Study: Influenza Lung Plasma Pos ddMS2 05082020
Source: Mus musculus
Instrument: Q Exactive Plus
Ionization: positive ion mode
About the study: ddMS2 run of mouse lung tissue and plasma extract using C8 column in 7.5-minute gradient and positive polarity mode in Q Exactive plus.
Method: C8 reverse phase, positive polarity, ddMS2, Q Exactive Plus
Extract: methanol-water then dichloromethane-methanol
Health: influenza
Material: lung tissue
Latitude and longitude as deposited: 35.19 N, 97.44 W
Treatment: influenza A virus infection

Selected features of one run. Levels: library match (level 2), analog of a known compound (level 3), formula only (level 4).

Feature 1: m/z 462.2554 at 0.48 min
Dominant, > 50 % at m/z 84.0814 [C5H10N+] 86.0971 [C5H12N+] 462.2571 [precursor].
Major, 15–50 % at m/z 87.0559 [C3H7N2O+] 129.1026 [C6H13N2O+] 130.0864 [C6H12NO2+] 147.1136 [C6H15N2O2+] 173.1288 [C8H17N2O2+] 262.1401 [C10H20N3O5+].
Minor, 4–15 % at m/z 60.0453 [C2H6NO+] 97.0291 [C5H5O2+] 128.1074 [C7H14NO+] 136.0622 [C5H6N5+] 201.1237 [C9H17N2O3+] 226.1217.
Trace, ≤ 4 % at m/z 71.0757 251.0611 308.9113.
What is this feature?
C19H36N5O8+; most likely C19H35N5O8 as [M+H]+. No structure assigned. Likely class: Polypeptides.
Candidates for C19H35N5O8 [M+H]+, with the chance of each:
  CC(C)CC(NC(=O)C(N)CO)C(=O)NC(CC(=O)O)C(=O)NC(CCCCN)C(=O)O (in silico), p=0.08
  CCC(C)C(NC(=O)C(N)CO)C(=O)NC(CC(=O)O)C(=O)NC(CCCCN)C(=O)O (in silico), p=0.05
  not listed, p=0.87

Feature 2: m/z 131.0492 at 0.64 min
Dominant, > 50 % at m/z 103.0547 [C8H7+].
Major, 15–50 % at m/z 125.9612.
Minor, 4–15 % at m/z 71.9300 72.9378 85.0482 89.9404 107.9509.
Which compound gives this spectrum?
Ion formula C9H7O+; adduct and structure open.

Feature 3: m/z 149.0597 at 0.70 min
Dominant, > 50 % at m/z 103.0548 [C8H7+].
Major, 15–50 % at m/z 79.0549 [C6H7+] 91.0547 [C7H7+] 93.0705 [C7H9+] 107.0496 [C7H7O+] 121.0288 [C7H5O2+] 121.0652 [C8H9O+] 131.0492 [C9H7O+] 149.0601 [precursor].
Minor, 4–15 % at m/z 53.0394 [C4H5+] 65.0393 [C5H5+] 81.0707 85.0482 95.0497 [C6H7O+] 105.0343 [C7H5O+] 107.0861 107.9065 121.0399.
Identity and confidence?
Ion formula C9H9O2+; adduct and structure open.

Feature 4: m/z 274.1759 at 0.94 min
Dominant, > 50 % at m/z 86.0971 [C5H12N+] 157.1338 [C8H17N2O+].
Major, 15–50 % at m/z 185.1288 [C9H17N2O2+].
Minor, 4–15 % at m/z 72.0818 [C4H10N+] 84.0814 [C5H10N+] 84.9604 115.0862 [C5H11N2O+] 158.9284 174.9148 176.9382 232.9296 250.8791.
Best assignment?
C12H24N3O4+; most likely C12H23N3O4 as [M+H]+. No structure assigned. Likely class: Polypeptides.
Candidates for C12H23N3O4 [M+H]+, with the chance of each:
  Leu-Ala-Ala, CC(C)CC(N)C(=O)NC(C)C(=O)NC(C)C(=O)O, p=0.27
  Ile-Ala-Ala, CCC(C)C(N)C(=O)NC(C)C(=O)NC(C)C(=O)O, p=0.11
  Ala-Ile-Ala, CCC(C)C(NC(=O)C(C)N)C(=O)NC(C)C(=O)O, p=0.06
  Ala-Leu-Ala, CC(C)CC(NC(=O)C(C)N)C(=O)NC(C)C(=O)O, p=0.04
  not listed, p=0.52

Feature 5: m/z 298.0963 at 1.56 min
Dominant, > 50 % at m/z 136.0621 [C5H6N5+].
Major, 15–50 % at m/z 70.0658 120.0812.
Minor, 4–15 % at m/z 61.0115 [C2H5S+] 84.0814 121.0845 130.0867 224.1356 298.0971 [precursor].
Which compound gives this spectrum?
C11H15N5O3S, [M+H]+: 5'-methylthioadenosine or an isomer (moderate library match). CSCC1OC(n2cnc3c(N)ncnc32)C(O)C1O. (Nucleosides, nucleotides, and analogues > 5-deoxyribonucleosides)

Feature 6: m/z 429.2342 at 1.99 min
Dominant, > 50 % at m/z 70.0659 [C4H8N+] 215.1393 [C10H19N2O3+].
Major, 15–50 % at m/z 72.0815 [C4H10N+].
Minor, 4–15 % at m/z 84.0814 [C5H10N+] 110.0718 [C5H8N3+] 112.0509 [C4H6N3O+].
Annotation?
C19H33N4O7+; most likely C19H32N4O7 as [M+H]+. No structure assigned. Likely class: Polypeptides.
Candidates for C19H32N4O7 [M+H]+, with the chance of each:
  CC(C)C(N)C(=O)NC(CC(=O)O)C(=O)N1CCCC1C(=O)NC(C(=O)O)C(C)C (in silico), p=0.22
  not listed, p=0.78

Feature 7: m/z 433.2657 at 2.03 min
Dominant, > 50 % at m/z 86.0971 [C5H12N+] 173.1288 [C8H17N2O2+] 201.1238 [C9H17N2O3+] 233.1499 [C10H21N2O4+].
Major, 15–50 % at m/z 70.0659 [C4H8N+] 72.0815 [C4H10N+] 74.0608 [C3H8NO+] 84.0815 [C5H10N+] 101.0716 [C4H9N2O+] 110.0718 [C5H8N3+] 128.1074 [C7H14NO+] 129.1026 [C6H13N2O+] 314.2073.
Minor, 4–15 % at m/z 56.0503 [C3H6N+] 84.0452 [C4H6NO+] 110.0968 [C7H12N+] 215.1402 [C10H19N2O3+] 415.2547.
Best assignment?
C19H37N4O7+; most likely C19H36N4O7 as [M+H]+. No structure assigned.
Candidates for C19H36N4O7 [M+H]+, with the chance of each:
  CC(C)CC(NC(=O)C(NC(=O)C(N)C(C)O)C(C)C)C(=O)NC(C(=O)O)C(C)O (in silico), p=0.08
  CCC(C)C(NC(=O)C(NC(=O)C(N)C(C)O)C(C)C)C(=O)NC(C(=O)O)C(C)O (in silico), p=0.03
  not listed, p=0.89

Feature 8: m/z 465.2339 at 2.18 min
Dominant, > 50 % at m/z 70.0659 [C4H8N+].
Major, 15–50 % at m/z 72.0815 [C4H10N+] 84.0814 [C5H10N+] 86.0970 [C5H12N+] 120.0811 [C8H10N+] 465.2349 [precursor].
Minor, 4–15 % at m/z 74.0607 [C3H8NO+] 84.0450 [C4H6NO+] 110.0717 [C5H8N3+] 129.1025 [C6H13N2O+] 171.1131 [C8H15N2O2+] 199.1079 [C9H15N2O3+] 203.1030 [C8H15N2O4+] 217.1341 [C13H17N2O+] 221.1136 [C8H17N2O5+] 245.1286 [C14H17N2O2+] 318.1662 [C13H24N3O6+] 346.1761 [C18H24N3O4+].
What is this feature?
C22H33N4O7+; most likely C22H32N4O7 as [M+H]+. No structure assigned. Likely class: Polypeptides.
Candidates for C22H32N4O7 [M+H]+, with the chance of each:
  CC(O)C(NC(=O)C(NC(=O)C1CCCN1C(=O)C(N)Cc1ccccc1)C(C)O)C(=O)O (in silico), p=0.20
  not listed, p=0.80

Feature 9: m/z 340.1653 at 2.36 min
Dominant, > 50 % at m/z 218.0926 [C11H12N3O2+] 281.1286 [C17H17N2O2+].
Major, 15–50 % at m/z 91.0548 [C7H7+] 266.1048 276.1133 [C17H14N3O+] 308.1395 [C18H18N3O2+].
Minor, 4–15 % at m/z 120.0447 [C7H6NO+] 133.0525 186.0666 [C10H8N3O+] 188.0583 189.0662 [C10H9N2O2+] 203.0686 217.0847 249.1109 [C12H15N3O3+•] 265.0970 276.0883 291.1126 340.1658 [precursor].
Identity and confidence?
Best ion formula, uncertain: C19H22N3O3+.

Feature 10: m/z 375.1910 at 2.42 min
Dominant, > 50 % at m/z 187.0869 [C11H11N2O+] 261.0871 [C13H13N2O4+] 375.1920 [precursor].
Major, 15–50 % at m/z 146.0602 [C9H8NO+] 158.0603 [C10H8NO+] 197.0713 [C12H9N2O+] 215.0818 [C12H11N2O2+] 357.1812 [C20H25N2O4+].
Minor, 4–15 % at m/z 70.0295 [C3H4NO+] 116.0346 [C4H6NO3+] 130.0654 [C9H8N+] 132.0448 [C8H6NO+] 170.0600 [C11H8NO+] 199.0872 [C12H11N2O+] 213.1026 [C13H13N2O+] 233.0923 [C12H13N2O3+] 243.0764 [C13H11N2O3+] 259.1078 [C14H15N2O3+].
What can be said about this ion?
C20H27N2O5+ fits the precursor and fragments; [M+H]+ of C20H26N2O5. Structure not assigned.

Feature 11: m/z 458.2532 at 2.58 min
Dominant, > 50 % at m/z 57.0707 [C4H9+] 161.0963 [C11H13O+] 458.2556 [precursor].
Major, 15–50 % at m/z 91.0549 [C7H7+] 107.0496 [C7H7O+] 121.0290 [C7H5O2+] 136.0761 [C8H10NO+] 182.0816 [C9H12NO3+] 203.1071 [C13H15O2+] 223.0754 [C15H11O2+] 263.1647 [C16H23O3+] 278.1878 [C17H26O3+•] 279.1383 [C19H19O2+] 356.1865 [C21H26NO4+] 384.1800 402.1931 [C22H28NO6+] 412.2494 [C25H34NO4+] 426.1441.
Best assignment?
C26H36NO6+; most likely C26H35NO6 as [M+H]+. No structure assigned.

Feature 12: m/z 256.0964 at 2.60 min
Dominant, > 50 % at m/z 121.0287 [C7H5O2+].
Minor, 4–15 % at m/z 55.0187 [C3H3O+] 111.0809 138.0552 [C7H8NO2+] 212.1285.
What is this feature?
Ion formula C15H14NO3+; adduct and structure open.

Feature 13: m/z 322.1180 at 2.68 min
Dominant, > 50 % at m/z 304.1084 [C18H14N3O2+] 322.1190 [precursor].
Major, 15–50 % at m/z 276.1135 [C17H14N3O+].
Minor, 4–15 % at m/z 221.1078 [C15H13N2+] 226.0617 [C12H8N3O2+] 244.0723 [C12H10N3O3+] 248.1188 [C16H14N3+] 249.1027 [C16H13N2O+].
Trace, ≤ 4 % at m/z 91.0550 [C7H7+] 170.0715 [C10H8N3+] 176.0345 [C9H6NO3+] 185.0587.
What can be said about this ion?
C18H16N3O3+; most likely C18H15N3O3 as [M+H]+. No structure assigned.
Candidates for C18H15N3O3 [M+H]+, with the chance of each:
  Brevianamide M, O=C1NC(O)c2nc3ccccc3c(=O)n2C1Cc1ccccc1, p=0.07
  O=C(O)c1cc(Nc2ccnc(Cc3ccccc3)n2)ccc1O (in silico), p=0.03
  not listed, p=0.90

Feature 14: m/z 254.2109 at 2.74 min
Dominant, > 50 % at m/z 254.2119 [precursor].
Major, 15–50 % at m/z 55.0551 [C4H7+] 57.0707 [C4H9+] 67.0550 [C5H7+] 69.0706 [C5H9+] 81.0706 [C6H9+] 83.0861 [C6H11+] 95.0861 [C7H11+] 109.1017 [C8H13+] 208.2064 [C14H26N+].
Minor, 4–15 % at m/z 79.0550 [C6H7+] 93.0705 [C7H9+] 97.1019 [C7H13+] 107.0860 [C8H11+] 121.1017 [C9H13+] 135.1173 [C10H15+] 152.1438 [C10H18N+] 236.2001.
Which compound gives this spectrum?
Ion formula C15H28NO2+; adduct and structure open.

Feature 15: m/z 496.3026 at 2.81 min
Dominant, > 50 % at m/z 104.1075 [C5H14NO+] 184.0737 [C5H15NO4P+] 355.2842 [C21H39O4+].
Major, 15–50 % at m/z 62.0609 [C2H8NO+] 67.0550 [C5H7+] 81.0705 [C6H9+] 86.0970 [C5H12N+] 95.0861 [C7H11+] 98.9847 [H4O4P+] 125.0001 [C2H6O4P+] 337.2733 435.2507 [C21H40O7P+].
Minor, 4–15 % at m/z 55.0551 [C4H7+] 57.0707 [C4H9+] 60.0817 [C3H10N+] 69.0706 [C5H9+] 83.0862 [C6H11+] 109.1015 [C8H13+].
What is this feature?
Ion formula C23H47NO8P+; adduct and structure open. Likely class: Glycerophospholipids.

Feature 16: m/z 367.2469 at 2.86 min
Dominant, > 50 % at m/z 293.2113 [C18H29O3+] 367.2483 [precursor].
Major, 15–50 % at m/z 55.0551 [C4H7+] 67.0550 [C5H7+] 69.0706 [C5H9+] 71.0863 [C5H11+] 81.0706 [C6H9+] 99.0446 [C5H7O2+].
Minor, 4–15 % at m/z 57.0344 [C3H5O+] 79.0549 [C6H7+] 83.0861 [C6H11+] 93.0705 [C7H9+] 95.0861 [C7H11+] 97.1018 [C7H13+] 99.0810 [C6H11O+] 107.0861 [C8H11+] 125.0964 [C8H13O+] 275.2006 [C18H27O2+].
What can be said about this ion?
Ion formula C21H35O5+; adduct and structure open.

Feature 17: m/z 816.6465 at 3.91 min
Dominant, > 50 % at m/z 184.0737 [C5H15NO4P+].
Major, 15–50 % at m/z 86.0970 [C5H12N+] 125.0002 [C2H6O4P+].
Minor, 4–15 % at m/z 60.0816 [C3H10N+] 185.0772.
Best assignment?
Lipid: PC 38:1 (C46H90NO8P, [M+H]+).
